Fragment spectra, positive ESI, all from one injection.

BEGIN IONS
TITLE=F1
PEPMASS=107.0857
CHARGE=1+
91.054 999 C7H7+ (CH4 lost)
65.038 400 C5H5+ (C3H6 lost)
79.054 147 C6H7+ (C2H4 lost)
105.070 142
95.049 62
107.085 39 C8H11+ (precursor)
67.054 37
92.062 36
END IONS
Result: The ion is C8H11+. (p = 1.00). Retention time: 9.2 min.

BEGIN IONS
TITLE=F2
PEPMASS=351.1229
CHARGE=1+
179.071 999 C10H11O3+
149.060 997 C9H9O2+
191.071 816 C11H11O3+
161.060 808 C10H9O2+
165.055 580 C9H9O3+
135.044 345 C8H7O2+
131.049 235 C9H7O+
133.065 208 C9H9O+
173.060 197 C11H9O2+
203.071 177 C12H11O3+
END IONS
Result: The ion is C21H19O5+. (p = 0.98). Retention time: 9.2 min.

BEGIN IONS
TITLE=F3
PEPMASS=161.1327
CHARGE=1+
105.070 999 C8H9+ (C4H8 lost)
81.070 639 C6H9+ (C6H8 lost)
78.930 575
119.086 514 C9H11+ (C3H6 lost)
91.054 363 C7H7+ (C5H10 lost)
79.054 263 C6H7+ (C6H10 lost)
96.941 241
93.070 175 C7H9+ (C5H8 lost)
55.054 172 C4H7+
146.084 153
END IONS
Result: The ion is C12H17+. (p = 1.00). Retention time: 9.2 min.

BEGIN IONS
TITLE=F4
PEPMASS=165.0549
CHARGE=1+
95.049 999 C6H7O+ (C3H2O2 lost)
79.054 593 C6H7+ (C3H2O3 lost)
77.038 287 C6H5+ (C3H4O3 lost)
165.055 236 C9H9O3+ (precursor)
53.039 121 C4H5+
120.021 95
122.036 92
94.041 90
92.026 76
66.046 69
END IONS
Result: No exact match. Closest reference: 4-Methylphthalic anhydride, Cc1ccc2c(c1)C(=O)OC2=O ([M+H]+ 163.0390), shifted by +2.0157 (+H2). Formula C9H8O3, [M+H]+. The formula is firmer than the structure. Possibly an in-source product of F2. Retention time: 9.2 min.

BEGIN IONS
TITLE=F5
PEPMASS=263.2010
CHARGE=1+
105.070 999 C8H9+
119.085 694 C9H11+
147.117 427 C11H15+
133.101 321 C10H13+
107.085 266 C8H11+
55.054 252 C4H7+
93.070 222 C7H9+
81.070 219 C6H9+
121.101 195 C9H13+
95.085 179 C7H11+
END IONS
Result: The ion is C17H27O2+. Likely class: Prenol lipids. (p = 1.00). Retention time: 9.2 min.

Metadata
Species: Piper
MS platform: Orbitrap ID-X
Preparation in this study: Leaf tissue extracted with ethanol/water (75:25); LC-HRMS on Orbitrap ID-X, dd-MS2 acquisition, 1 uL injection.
Extract: ethanol/water 75:25
Method: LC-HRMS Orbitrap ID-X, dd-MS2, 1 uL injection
Material: leaf
Project: Piper Plants LC-HRMS Screening
MassIVE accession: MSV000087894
